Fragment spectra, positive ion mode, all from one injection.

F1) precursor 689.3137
strong (>30%): 116.0705 [C5H10NO2+] 136.0757 [C8H10NO+] 197.1284 [C10H17N2O2+] 340.1509 383.1945 411.1886
medium (5-30%): 81.0140 86.0962 [C5H12N+] 88.0391 [C3H6NO2+] 91.0540 [C7H7+] 110.0711 [C5H8N3+] 131.0807 [C5H11N2O2+] 225.1236 [C11H17N2O3+] 279.1346 [C15H15N6+] 574.2520
ID: C32H45N6O11+; most likely C32H44N6O11 as [M+H]+. No structure assigned. Likely class: Polypeptides. (p = 0.97). Elutes at 4.4 min.

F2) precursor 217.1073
strong (>30%): 55.0541 [C4H7+] 83.0489 [C5H7O+] 111.0440 [C6H7O2+] 155.0702 [C8H11O3+ loss of C2H6O2]
medium (5-30%): 67.0540 [C5H7+] 74.8884 85.0645 [C5H9O+] 87.0438 [C4H7O2+] 89.0229 [C3H5O3+] 91.0542 [C7H7+] 101.0594 [C5H9O2+] 113.0596 [C6H9O2+] 127.0757 [C7H11O2+ loss of C3H6O3] 129.0544 [C6H9O3+ loss of C4H8O2] 173.0815 [C8H13O4+ loss of C2H4O] 217.1059 [C10H17O5+ precursor]
weak (<5%): 99.0438 [C5H7O2+] 167.7941
ID: C10H17O5+; most likely C10H16O5 as [M+H]+. No structure assigned. (p = 0.88). Elutes at 4.5 min.
Possible structures (probability): 0.30 Lactone G (AA-DEG), O=C1CCCCC(=O)OCCOCCO1 as [M+H]+; 0.14 bis(2-hydroxyethyl) hexanedioate, O=C(CCCCC(=O)OCCO)OCCO as [M+H-H2O]+; 0.56 not listed

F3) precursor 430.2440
strong (>30%): 216.1232 [C10H18NO4+]
medium (5-30%): 81.0695 [C6H9+] 84.0804 [C5H10N+] 102.0910 [C5H12NO+] 115.0388 [C5H7O3+] 123.1165 [C9H15+] 159.0650 [C7H11O4+] 242.1390 [C12H20NO4+] 430.2455 [C21H36NO8+ precursor]
weak (<5%): 86.0961 176.0912 [C7H14NO4+]
ID: Composition C21H36NO8+; not identified further. Likely class: Carboxylic acids and derivatives. (p = 0.99). Elutes at 4.5 min.

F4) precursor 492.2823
strong (>30%): 72.0807 [C4H10N+] 228.1347 [C10H18N3O3+]
medium (5-30%): 117.1023 [C5H13N2O+] 120.0809 [C8H10N+] 166.0865 [C9H12NO2+] 194.0812 [C10H12NO3+] 200.1394 [C9H18N3O2+] 211.1080 [C10H15N2O3+] 265.1551 [C14H21N2O3+] 327.2032 [C15H27N4O4+]
weak (<5%): 182.1293 [C9H16N3O+] 183.1131 [C9H15N2O2+]
ID: C24H38N5O6+; most likely C24H37N5O6 as [M+H]+. No structure assigned. Likely class: Polypeptides. (p = 1.00). Elutes at 4.5 min.
Possible structures for C24H37N5O6 [M+H]+ (probability): 0.15 CC(C)C(N)C(=O)NC(CCC(N)=O)C(=O)NC(C(=O)NC(Cc1ccccc1)C(=O)O)C(C)C (in silico); 0.85 not listed

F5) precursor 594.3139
strong (>30%): 136.0758 [C8H10NO+]
medium (5-30%): 86.0963 [C5H12N+] 245.1868 249.1603 [C14H21N2O2+] 350.1354 435.2258
weak (<5%): 304.1298 463.2201
ID: C28H44N5O9+; most likely C28H43N5O9 as [M+H]+. No structure assigned. (p = 0.98). Elutes at 4.6 min.

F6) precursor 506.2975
strong (>30%): 86.0960 [C5H12N+] 242.1499 [C11H20N3O3+]
medium (5-30%): 69.0695 [C5H9+] 72.0804 [C4H10N+] 120.0803 [C8H10N+] 131.1176 [C6H15N2O+] 166.0860 [C9H12NO2+] 208.0970 [C11H14NO3+] 211.1075 [C10H15N2O3+] 225.1234 [C11H17N2O3+] 228.1344 [C10H18N3O3+] 265.1550 [C14H21N2O3+] 341.2188 [C16H29N4O4+]
weak (<5%): 117.1019 [C5H13N2O+] 183.1128 [C9H15N2O2+] 200.1390 [C9H18N3O2+] 214.1547 375.2037
ID: C25H40N5O6+; most likely C25H39N5O6 as [M+H]+. No structure assigned. Likely class: Polypeptides. (p = 0.99). Elutes at 4.7 min.
Possible structures for C25H39N5O6 [M+H]+ (probability): 0.16 CCC(C)C(N)C(=O)NC(CCC(N)=O)C(=O)NC(C(=O)NC(Cc1ccccc1)C(=O)O)C(C)C (in silico); 0.03 CC(C)CC(N)C(=O)NC(CCC(N)=O)C(=O)NC(C(=O)NC(Cc1ccccc1)C(=O)O)C(C)C (in silico); 0.81 not listed

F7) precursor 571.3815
strong (>30%): 86.0968 [C5H12N+] 143.1189 171.1141 185.1664 284.1998 [C19H26NO+]
medium (5-30%): 132.1021 [C6H14NO2+] 157.0980 189.1244 213.1621 239.1772 288.1943 [C16H24N4O+•] 355.2714 383.2692 [C24H35N2O2+] 401.2771 440.2900 [C26H38N3O3+]
weak (<5%): 129.1030 [C6H13N2O+] 341.2196 412.2930
ID: C27H51N6O7+; most likely C27H50N6O7 as [M+H]+. No structure assigned. (p = 0.98). Elutes at 4.9 min.

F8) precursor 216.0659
strong (>30%): 143.0492 [C10H7O+ loss of C2H3NO2] 148.0393 [C8H6NO2+ loss of C4H4O] 171.0442 [C11H7O2+ loss of CH3NO] 216.0657 [C12H10NO3+ precursor]
medium (5-30%): 84.0805 115.0541 [C9H7+] 117.0573 [C8H7N+•] 120.0442 [C7H6NO+ loss of C5H4O2] 131.0492 [C9H7O+ loss of C3H3NO2] 146.0596 [C9H8NO+ loss of C3H2O2] 160.0757 [C10H10NO+ loss of C2O2] 170.0605 [C11H8NO+ loss of CH2O2] 188.0707 [C11H10NO2+ loss of CO]
weak (<5%): 91.0541 [C7H7+] 121.0646 132.0811 [C9H10N+ loss of C3O3] 142.0650 [C10H8N+ loss of C2H2O3] 174.0553 [C10H8NO2+ loss of C2H2O]
ID: C12H10NO3+; most likely C12H9NO3 as [M+H]+. No structure assigned. (p = 0.86). Elutes at 4.9 min.

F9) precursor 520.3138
strong (>30%): 86.0961 [C5H12N+] 242.1503 [C11H20N3O3+]
medium (5-30%): 115.9812 120.0803 [C8H10N+] 131.1178 [C6H15N2O+] 166.0863 [C9H12NO2+] 214.1548 [C10H20N3O2+] 225.1242 279.1695 [C15H23N2O3+] 355.2338 [C17H31N4O4+]
weak (<5%): 130.8567 146.1526 151.9316 389.6877
ID: C26H42N5O6+; most likely C26H41N5O6 as [M+H]+. No structure assigned. Likely class: Polypeptides. (p = 0.99). Elutes at 5.0 min.
Possible structures for C26H41N5O6 [M+H]+ (probability): 0.09 CC(C)CC(N)C(=O)NC(CCC(N)=O)C(=O)NC(CC(C)C)C(=O)NC(Cc1ccccc1)C(=O)O (in silico); 0.03 CCC(C)C(NC(=O)C(CCC(N)=O)NC(=O)C(N)CC(C)C)C(=O)NC(Cc1ccccc1)C(=O)O (in silico); 0.88 not listed

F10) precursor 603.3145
strong (>30%): 84.0440 [C4H6NO+] 101.0705 [C4H9N2O+] 183.1126 [C9H15N2O2+] 339.1662 [C15H23N4O5+]
medium (5-30%): 129.0656 [C5H9N2O2+] 211.1077 [C10H15N2O3+] 311.1713 [C14H23N4O4+] 410.2397 [C19H32N5O5+] 438.2353
weak (<5%): 166.0862 [C9H12NO2+] 182.1286 228.1338 [C10H18N3O3+] 265.1543
ID: C29H43N6O8+; most likely C29H42N6O8 as [M+H]+. No structure assigned. Likely class: Polypeptides. (p = 0.94). Elutes at 5.1 min.
Possible structures for C29H42N6O8 [M+H]+ (probability): 0.20 CC(C)C(NC(=O)C(CCC(N)=O)NC(=O)C(NC(=O)C1CCC(=O)N1)C(C)C)C(=O)NC(Cc1ccccc1)C(=O)O (in silico); 0.80 not listed

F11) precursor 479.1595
strong (>30%): 159.0918 [C10H11N2+] 188.0709 [C11H10NO2+] 257.0592
medium (5-30%): 86.0960 [C5H12N+] 88.0389 [C3H6NO2+] 104.0528 [C4H10NS+] 146.0601 [C9H8NO+] 205.0973 [C11H13N2O2+] 302.2260 320.1244 [C15H18N3O5+] 411.4097
ID: C21H27N4O7S+; most likely C21H26N4O7S as [M+H]+. No structure assigned. Likely class: Polypeptides. (p = 0.99). Elutes at 5.2 min.
Possible structures for C21H26N4O7S [M+H]+ (probability): 0.22 CSCCC(NC=O)C(=O)NC(CC(=O)O)C(=O)NC(Cc1c[nH]c2ccccc12)C(=O)O (in silico); 0.78 not listed

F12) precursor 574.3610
strong (>30%): 215.1392 [C10H19N2O3+]
medium (5-30%): 86.0961 [C5H12N+] 120.0805 [C8H10N+] 185.1649 [C10H21N2O+] 213.1600 [C11H21N2O2+] 362.2079
weak (<5%): 217.1336 [C13H17N2O+] 245.1294
ID: C30H48N5O6+; most likely C30H47N5O6 as [M+H]+. No structure assigned. (p = 0.99). Elutes at 5.3 min.

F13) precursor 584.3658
strong (>30%): 229.1550 [C11H21N2O3+]
medium (5-30%): 86.0961 [C5H12N+] 215.1393 [C10H19N2O3+] 243.1342 [C11H19N2O4+]
weak (<5%): 197.1306 225.1235 294.1411 [C9H20N5O6+] 342.2385 [C17H32N3O4+] 350.2202
ID: C28H50N5O8+; most likely C28H49N5O8 as [M+H]+. No structure assigned. (p = 0.91). Elutes at 5.4 min.

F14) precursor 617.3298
strong (>30%): 84.0440 [C4H6NO+] 101.0706 [C4H9N2O+] 353.1819 [C16H25N4O5+]
medium (5-30%): 129.0654 [C5H9N2O2+] 183.1127 [C9H15N2O2+] 197.1279 [C10H17N2O2+] 225.1234 [C11H17N2O3+] 325.1881 424.2556 [C20H34N5O5+] 452.2493 [C21H34N5O6+]
weak (<5%): 86.0961 166.0859 [C9H12NO2+] 242.1508
ID: C30H45N6O8+; most likely C30H44N6O8 as [M+H]+. No structure assigned. Likely class: Polypeptides. (p = 0.99). Elutes at 5.5 min.

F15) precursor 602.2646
strong (>30%): 116.0704 [C5H10NO2+] 217.1338 [C13H17N2O+] 245.1284 [C14H17N2O2+]
medium (5-30%): 86.0964 [C5H12N+] 167.0814 [C8H11N2O2+] 229.1570 257.0957 263.1390 [C14H19N2O3+] 340.1327 [C15H22N3O4S+] 360.1921 [C19H26N3O4+] 459.2108
weak (<5%): 78.9118 93.9776 215.0867 [C5H15N2O7+] 241.7532
ID: C29H40N5O7S+; most likely C29H39N5O7S as [M+H]+. No structure assigned. (p = 0.99). Elutes at 5.5 min.
Possible structures for C29H39N5O7S [M+H]+ (probability): 0.22 CSCCC(NC(=O)C1CCC(=O)N1)C(=O)N1CCCC1C(=O)NC(Cc1ccccc1)C(=O)N1CCCC1C(=O)O (in silico); 0.78 not listed

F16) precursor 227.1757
strong (>30%): 86.0962 [C5H12N+]
medium (5-30%): 68.0492 [C4H6N+] 72.0441 [C3H6NO+] 86.0598 [C4H8NO+] 114.0548 [C5H8NO2+] 114.0913 [C6H12NO+] 154.1588 [C10H20N+ loss of C2H3NO2] 182.1537 [C11H20NO+ loss of CH3NO]
weak (<5%): 70.0648 [C4H8N+] 98.0961 [C6H12N+] 153.1389
ID: Composition C12H23N2O2+; not identified further. Likely class: Carboxylic acids and derivatives. (p = 1.00). Elutes at 5.6 min.

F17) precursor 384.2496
strong (>30%): 86.0962 [C5H12N+] 116.0704 [C5H10NO2+]
medium (5-30%): 70.0650 [C4H8N+] 128.1067 [C7H14NO+] 229.1550 [C11H21N2O3+] 237.1124 [C13H17O4+] 361.3204
weak (<5%): 120.8397 212.2411 245.9265 360.6866
ID: C19H34N3O5+; most likely C19H33N3O5 as [M+H]+. No structure assigned. (p = 0.98). Elutes at 5.8 min.
Possible structures for C19H33N3O5 [M+H]+ (probability): 0.06 CCC(C)C(NC(C)=O)C(=O)NC(C(=O)N1CCCC1C(=O)O)C(C)CC (in silico); 0.05 CCC(C)C(NC(C)=O)C(=O)NC(CC(C)C)C(=O)N1CCCC1C(=O)O (in silico); 0.89 not listed

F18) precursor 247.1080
strong (>30%): 175.0866 [C10H11N2O+ loss of C3H4O2] 201.1022 [C12H13N2O+ loss of CH2O2]
medium (5-30%): 173.1074 [C11H13N2+ loss of C2H2O3] 174.0804 229.0968 [C13H13N2O2+ loss of H2O] 247.1079 [C13H15N2O3+ precursor]
weak (<5%): 79.0540 145.0766 146.0852 159.0767
ID: C13H15N2O3+; most likely C13H14N2O3 as [M+H]+. No structure assigned. (p = 0.97). Elutes at 6.0 min.
Possible structures for C13H14N2O3 [M+H]+ (probability): 0.06 Cc1nc2cccc(OC(C)C(=O)O)c2nc1C (in silico); 0.04 2-[(6-methoxyquinolin-8-yl)amino]propanoic acid, COc1cc(NC(C)C(=O)O)c2ncccc2c1; 0.90 not listed

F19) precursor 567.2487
strong (>30%): 86.0962 [C5H12N+]
medium (5-30%): 84.0441 [C4H6NO+] 102.0544 [C4H8NO2+] 120.0808 [C8H10N+] 166.0860 [C9H12NO2+] 231.1133 [C13H15N2O2+] 245.1328 [C19H17+] 255.1158 273.1274 277.1199 [C17H15N3O+•]
weak (<5%): 88.8872 101.9925 243.1357 322.8631 441.0374
ID: C26H39N4O8S+; most likely C26H38N4O8S as [M+H]+. No structure assigned. Likely class: Polypeptides. (p = 0.95). Elutes at 6.2 min.
Possible structures for C26H38N4O8S [M+H]+ (probability): 0.12 CSCCC(NC=O)C(=O)NC(CC(C)C)C(=O)NC(CCC(=O)O)C(=O)NC(Cc1ccccc1)C(=O)O (in silico); 0.88 not listed

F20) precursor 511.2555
strong (>30%): 227.1182 [C14H15N2O+] 255.1128 [C15H15N2O2+]
medium (5-30%): 70.0648 [C4H8N+] 229.1550 [C11H21N2O3+] 283.1086
weak (<5%): 130.0655 [C9H8N+]
ID: C27H35N4O6+; most likely C27H34N4O6 as [M+H]+. No structure assigned. (p = 0.95). Elutes at 6.5 min.

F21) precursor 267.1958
strong (>30%): 55.0541 [C4H7+] 67.0540 [C5H7+] 79.0540 [C6H7+] 81.0696 [C6H9+] 93.0697 [C7H9+] 95.0853 [C7H11+] 107.0854 [C8H11+] 109.1010 [C8H13+] 121.1011 [C9H13+] 135.1167 [C10H15+] 149.1324 [C11H17+] 189.1640 [C14H21+ loss of C2H6O3]
medium (5-30%): 69.0697 [C5H9+] 83.0854 [C6H11+] 91.0541 [C7H7+] 119.0856 [C9H11+] 123.0791 124.0870
ID: Composition C16H27O3+; not identified further. (p = 0.99). Elutes at 6.8 min.

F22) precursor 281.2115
strong (>30%): 67.0540 [C5H7+] 79.0540 [C6H7+] 81.0696 [C6H9+] 93.0697 [C7H9+] 95.0854 [C7H11+] 107.0854 [C8H11+] 109.1011 [C8H13+] 121.1011 [C9H13+] 149.1326 [C11H17+]
medium (5-30%): 69.0696 [C5H9+] 83.0853 [C6H11+] 91.0541 [C7H7+] 119.0855 [C9H11+] 123.1166 [C9H15+] 133.1010 [C10H13+] 135.1169 [C10H15+] 147.1166 [C11H15+] 189.1638 [C14H21+ loss of C3H8O3]
ID: Composition C17H29O3+; not identified further. (p = 1.00). Elutes at 6.8 min.

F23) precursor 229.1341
strong (>30%): 70.0647 [C4H8N+] 81.0444 [C4H5N2+] 159.0915 [C10H11N2+ loss of C4H6O] 214.1103 [C13H14N2O+•] 229.1337 [C14H17N2O+ precursor]
medium (5-30%): 55.0539 [C4H7+] 83.0488 91.0538 [C7H7+] 95.0599 [C5H7N2+] 120.0807 [C8H10N+] 130.0653 [C9H8N+ loss of C5H9NO] 132.0803 [C9H10N+ loss of C5H7NO] 136.0634 [C7H8N2O+•]
weak (<5%): 97.0394 [C4H5N2O+] 110.0840 123.0917 [C7H11N2+] 151.0865 [C8H11N2O+ loss of C6H6] 184.1123 [C13H14N+ loss of CH3NO]
ID: C14H17N2O+; most likely C14H16N2O as [M+H]+. No structure assigned. (p = 0.92). Elutes at 7.2 min.
Possible structures for C14H16N2O [M+H]+ (probability): 0.18 Aureusimine B, CC(C)c1ncc(Cc2ccccc2)[nH]c1=O; 0.82 not listed

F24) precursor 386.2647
strong (>30%): 86.0962 [C5H12N+] 130.0498 [C5H8NO3+] 147.0764 [C5H11N2O3+]
medium (5-30%): 69.0696 [C5H9+] 84.0442 [C4H6NO+] 101.0708 [C4H9N2O+] 212.2012 [C13H26NO+]
ID: C19H36N3O5+; most likely C19H35N3O5 as [M+H]+. No structure assigned. Likely class: Carboxylic acids and derivatives. (p = 0.95). Elutes at 7.5 min.
Possible structures for C19H35N3O5 [M+H]+ (probability): 0.06 CCCCCCCCCCCC(=O)NCC(=O)NC(CCC(N)=O)C(=O)O; 0.03 CCCCCCCC(=O)NC(CC(C)C)C(=O)NC(CCC(N)=O)C(=O)O (in silico); 0.03 CCCCCCCC(=O)NC(C(=O)NC(CCC(N)=O)C(=O)O)C(C)CC (in silico); 0.88 not listed

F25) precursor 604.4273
strong (>30%): 89.0594 [C4H9O2+] 133.0858 [C6H13O3+]
medium (5-30%): 84.0442 85.1009 [C6H13+] 87.0440 [C4H7O2+] 101.0711 117.0915 [C6H13O2+] 140.0778 177.1119 [C8H17O4+] 183.1125 200.1399 221.1386 [C10H21O5+] 228.1330 237.2561 339.1674 356.1915
ID: C28H62NO12+; most likely C28H58O12 as [M+NH4]+. No structure assigned. (p = 0.93). Elutes at 8.3 min.
Possible structures for C28H58O12 [M+NH4]+ (probability): 0.48 CCCCCCOCCOCCOCCOCCOCCOCCOCCOCCOCCOCCOCCO; 0.03 CCC(C)CCOCCOCCOCCOCCOCCOCCOCCOCCOCCOCCOCCO (in silico); 0.49 not listed

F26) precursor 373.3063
strong (>30%): 70.0648 [C4H8N+] 115.0864 [C5H11N2O+]
medium (5-30%): 116.0706 [C5H10NO2+]
weak (<5%): 97.0755 337.2832
ID: C20H41N2O4+; most likely C20H40N2O4 as [M+H]+. No structure assigned. Likely class: Carboxylic acids and derivatives. (p = 1.00). Elutes at 8.5 min.

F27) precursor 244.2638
strong (>30%): 57.0697 [C4H9+] 62.0598 [C2H8NO+] 244.2639 [C15H34NO+ precursor]
medium (5-30%): 71.0853 [C5H11+] 85.1009 [C6H13+]
ID: C15H34NO+; most likely C15H33NO as [M+H]+. No structure assigned. (p = 0.99). Elutes at 8.7 min.
Possible structures for C15H33NO [M+H]+ (probability): 0.16 2-(tridecan-2-ylamino)ethanol, CCCCCCCCCCCC(C)NCCO; 0.84 not listed

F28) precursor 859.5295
strong (>30%): 101.0708 [C4H9N2O+] 228.1345 [C10H18N3O3+] 240.1961 [C14H26NO2+] 356.1929 [C15H26N5O5+] 368.2543 467.3231
medium (5-30%): 182.1289 [C9H16N3O+] 183.1129 [C9H15N2O2+] 200.1392 [C9H18N3O2+] 211.1079 [C10H15N2O3+] 212.2011 [C13H26NO+] 327.2030 338.1825 [C15H24N5O4+] 339.1666 455.2619 492.2820 [C24H38N5O6+] 595.3814 694.4490 [C34H60N7O8+]
ID: C43H71N8O10+; most likely C43H70N8O10 as [M+H]+. No structure assigned. (p = 0.96). Elutes at 8.7 min.

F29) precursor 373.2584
strong (>30%): 109.1009 [C8H13+]
medium (5-30%): 67.0539 [C5H7+] 81.0698 [C6H9+] 107.0854 [C8H11+] 123.1165 [C9H15+] 133.1013 [C10H13+] 151.1117 [C10H15O+]
weak (<5%): 69.0696 71.0489 105.0696 127.1119
ID: Composition C20H37O6+; not identified further. (p = 1.00). Elutes at 8.8 min.
Possible structures (probability): 0.09 verbalactone, CCCCCC1CC(O)CC(=O)OC(CCCCC)CC(O)CC(=O)O1 as [M+H]+; 0.04 4-Hydroxy-10-methyl-2-oxecanone, CC1CCCCCC(O)CC(=O)O1 as [2M+H]+; 0.04 4-hydroxy-6-(3-methylbutyl)oxan-2-one, CC(C)CCC1CC(O)CC(=O)O1 as [2M+H]+; 0.03 4-hydroxy-6-pentyloxan-2-one, CCCCCC1CC(O)CC(=O)O1 as [2M+H]+; 0.80 not listed

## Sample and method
Organism: Amycolatopsis japonicum
Instrument: Orbitrap ID-X
Study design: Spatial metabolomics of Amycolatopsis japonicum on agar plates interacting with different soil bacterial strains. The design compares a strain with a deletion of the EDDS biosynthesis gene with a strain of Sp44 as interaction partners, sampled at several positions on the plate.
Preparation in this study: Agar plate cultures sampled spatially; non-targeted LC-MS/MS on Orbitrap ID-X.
Setting: agar plate
Genotype: EDDS gene deletion mutant
Dataset: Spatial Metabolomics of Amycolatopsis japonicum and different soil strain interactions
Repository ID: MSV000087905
